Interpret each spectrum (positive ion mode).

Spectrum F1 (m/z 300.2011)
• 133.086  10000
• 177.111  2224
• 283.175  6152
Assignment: Best structure, with high confidence: Hexaethylene glycol, OCCOCCOCCOCCOCCOCCO (C12H26O7, [M+NH4]+). tR 238 s.
Peaks: 133.086 C6H13O3+ (piece *CCOCCOCCO) | 283.175 C12H27O7+
Structure candidates for C12H26O7 [M+NH4]+, most likely first: Hexaethylene glycol, OCCOCCOCCOCCOCCOCCO: 98% | not listed: 2%

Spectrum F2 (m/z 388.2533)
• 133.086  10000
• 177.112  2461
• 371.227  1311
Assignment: Best structure, with high confidence: Octaethylene glycol, OCCOCCOCCOCCOCCOCCOCCOCCO (C16H34O9, [M+NH4]+). tR 239 s.
Peaks: 133.086 C6H13O3+ (piece *CCOCCOCCO) | 177.112 C8H17O4+ (piece *CCOCCOCCOCCO) | 371.227 C16H35O9+
Structure candidates for C16H34O9 [M+NH4]+, most likely first: Octaethylene glycol, OCCOCCOCCOCCOCCOCCOCCOCCO: 92% | not listed: 8%

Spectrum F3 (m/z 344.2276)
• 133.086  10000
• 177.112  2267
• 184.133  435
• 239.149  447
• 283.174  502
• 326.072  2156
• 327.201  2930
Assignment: Best structure, with high confidence: heptaethylene glycol, OCCOCCOCCOCCOCCOCCOCCO (C14H30O8, [M+NH4]+). tR 246 s.
Peaks: 133.086 C6H13O3+ (piece *CCOCCOCCO) | 177.112 C8H17O4+ (piece *CCOCCOCCOCCO) | 184.133 C10H18NO2+ | 239.149 C10H23O6+ (piece *OCCOCCOCCOCCOCCO) | 283.174 C12H27O7+ (piece *OCCOCCOCCOCCOCCOCCO) | 327.201 C14H31O8+
Structure candidates for C14H30O8 [M+NH4]+, most likely first: heptaethylene glycol, OCCOCCOCCOCCOCCOCCOCCO: 96% | not listed: 4%

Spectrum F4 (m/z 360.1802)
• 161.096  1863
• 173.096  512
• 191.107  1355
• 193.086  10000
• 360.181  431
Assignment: Ion formula C20H26NO5+; adduct and structure open. Likely class: Benzene and substituted derivatives. tR 419 s.
Peaks: 161.096 C11H13O+ | 173.096 C12H13O+ | 191.107 C12H15O2+ | 193.086 C11H13O3+ | 360.181 C20H26NO5+ (precursor)

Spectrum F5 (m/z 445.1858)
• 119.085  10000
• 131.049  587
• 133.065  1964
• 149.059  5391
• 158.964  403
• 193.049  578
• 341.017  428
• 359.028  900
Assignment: C24H29O8+; most likely C24H28O8 as [M+H]+. No structure assigned. tR 461 s.
Peaks: 119.085 C9H11+ | 131.049 C9H7O+ | 133.065 C9H9O+ | 149.059 C9H9O2+ | 193.049 C10H9O4+

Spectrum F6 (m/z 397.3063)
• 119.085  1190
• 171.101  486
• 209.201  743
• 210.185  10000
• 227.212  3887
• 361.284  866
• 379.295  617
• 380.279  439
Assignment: Ion formula C22H41N2O4+; adduct and structure open. tR 465 s.
Peaks: 119.085 C9H11+ | 171.101 C9H15O3+ | 209.201 C13H25N2+ | 210.185 C13H24NO+ | 227.212 C13H27N2O+ | 361.284 C22H37N2O2+ | 379.295 C22H39N2O3+ | 380.279 C22H38NO4+

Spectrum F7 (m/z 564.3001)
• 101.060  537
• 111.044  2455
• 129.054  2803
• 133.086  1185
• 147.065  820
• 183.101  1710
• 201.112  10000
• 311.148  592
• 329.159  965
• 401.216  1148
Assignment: C26H46NO12+; most likely C26H42O12 as [M+NH4]+. No structure assigned. Likely class: Carboxylic acids and derivatives. tR 479 s.
Peaks: 101.060 C5H9O2+ | 111.044 C6H7O2+ | 129.054 C6H9O3+ | 133.086 C6H13O3+ | 147.065 C6H11O4+ | 183.101 C10H15O3+ | 201.112 C10H17O4+ | 311.148 C16H23O6+ | 329.159 C16H25O7+ | 401.216 C20H33O8+
Structure candidates for C26H42O12 [M+NH4]+, most likely first: O=C(O)CCCCC(=O)OCCCCOC(=O)CCCCC(=O)OCCCCOC(=O)CCCCC(=O)O (in silico): 18% | not listed: 82%

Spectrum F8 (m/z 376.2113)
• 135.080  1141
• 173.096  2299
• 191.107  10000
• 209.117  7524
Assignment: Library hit: Bisphenol A (2,3-dihydroxypropyl) glycidyl ether; C21H26O5; [M+NH4]+; CC(C)(c1ccc(OCC(O)CO)cc1)c1ccc(OCC2CO2)cc1. No standard was run, so an isomer is possible. tR 514 s.
Peaks: 135.080 C9H11O+ | 173.096 C12H13O+ | 191.107 C12H15O2+ (piece *C(C)(C)c1ccc(OCC2CO2)cc1) | 209.117 C12H17O3+ (piece *C(C)(C)c1ccc(OCC(O)CO)cc1)

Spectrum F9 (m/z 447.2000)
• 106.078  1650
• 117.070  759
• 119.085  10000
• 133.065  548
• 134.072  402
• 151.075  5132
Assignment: C24H31O8+; most likely C24H30O8 as [M+H]+. No structure assigned. tR 523 s.
Peaks: 106.078 C8H10+• | 117.070 C9H9+ | 119.085 C9H11+ | 133.065 C9H9O+ | 151.075 C9H11O2+
Structure candidates for C24H30O8 [M+H]+, most likely first: COc1ccc(C2OC3COC(c4ccc(C)c(C)c4)OC3C(C(O)CO)O2)cc1OC: 12% | COc1ccc(C2OCC3OC(c4ccc(C)c(C)c4)OC(C(O)CO)C3O2)cc1OC: 9% | not listed: 79%

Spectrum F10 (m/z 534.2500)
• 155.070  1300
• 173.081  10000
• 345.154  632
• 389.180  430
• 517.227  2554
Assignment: C24H40NO12+; most likely C24H36O12 as [M+NH4]+. No structure assigned. tR 527 s.
Peaks: 155.070 C8H11O3+ | 173.081 C8H13O4+ | 345.154 C16H25O8+ | 389.180 C18H29O9+ | 517.227 C24H37O12+
Structure candidates for C24H36O12 [M+NH4]+, most likely first: O=C1CCCCC(=O)OCCOC(=O)CCCCC(=O)OCCOC(=O)CCCCC(=O)OCCO1 (in silico): 22% | not listed: 78%

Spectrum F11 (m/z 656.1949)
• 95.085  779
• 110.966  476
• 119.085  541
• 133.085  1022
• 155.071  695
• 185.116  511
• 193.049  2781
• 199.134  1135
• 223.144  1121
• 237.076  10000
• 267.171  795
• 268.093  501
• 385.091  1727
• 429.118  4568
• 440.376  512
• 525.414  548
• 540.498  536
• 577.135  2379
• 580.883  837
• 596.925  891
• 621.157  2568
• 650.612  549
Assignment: Ion formula C32H34NO14+; adduct and structure open. tR 531 s.
Peaks: 95.085 C7H11+ | 119.085 C9H11+ | 133.085 C6H13O3+ | 155.071 C8H11O3+ | 185.116 C10H17O3+ | 193.049 C10H9O4+ | 237.076 C12H13O5+ | 385.091 C20H17O8+ | 429.118 C22H21O9+ | 577.135 C30H25O12+ | 621.157 C32H29O13+
Structure candidates for C32H30O14 [M+NH4]+, most likely first: O=C(OCCO)c1ccc(C(=O)OCCOC(=O)c2ccc(C(=O)OCCOC(=O)c3ccc(C(=O)OCCO)cc3)cc2)cc1: 22% | O=C(OCCO)c1cccc(C(=O)OCCOC(=O)c2ccc(C(=O)OCCOC(=O)c3cccc(C(=O)OCCO)c3)cc2)c1: 13% | not listed: 65%

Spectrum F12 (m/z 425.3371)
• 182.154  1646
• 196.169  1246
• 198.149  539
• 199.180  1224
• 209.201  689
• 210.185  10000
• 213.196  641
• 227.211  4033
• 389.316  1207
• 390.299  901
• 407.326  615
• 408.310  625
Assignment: Ion formula C24H45N2O4+; adduct and structure open. tR 536 s.
Peaks: 182.154 C11H20NO+ | 196.169 C12H22NO+ | 198.149 C11H20NO2+ | 199.180 C11H23N2O+ | 209.201 C13H25N2+ | 210.185 C13H24NO+ | 213.196 C12H25N2O+ | 227.211 C13H27N2O+ | 389.316 C24H41N2O2+ | 390.299 C24H40NO3+ | 407.326 C24H43N2O3+ | 408.310 C24H42NO4+

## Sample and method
Source: Homo sapiens
Acquired on: LTQ Orbitrap Velos
Study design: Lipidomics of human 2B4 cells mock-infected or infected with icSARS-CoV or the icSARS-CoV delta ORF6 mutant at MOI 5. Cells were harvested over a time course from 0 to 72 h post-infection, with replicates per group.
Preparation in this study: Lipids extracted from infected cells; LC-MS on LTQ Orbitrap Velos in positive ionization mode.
Strain: 2B4
Treatment: icSARS-CoV infection
Method: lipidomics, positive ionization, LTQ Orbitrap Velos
Material: cells
Dose: MOI 5
Time: 48 h post-infection
Project: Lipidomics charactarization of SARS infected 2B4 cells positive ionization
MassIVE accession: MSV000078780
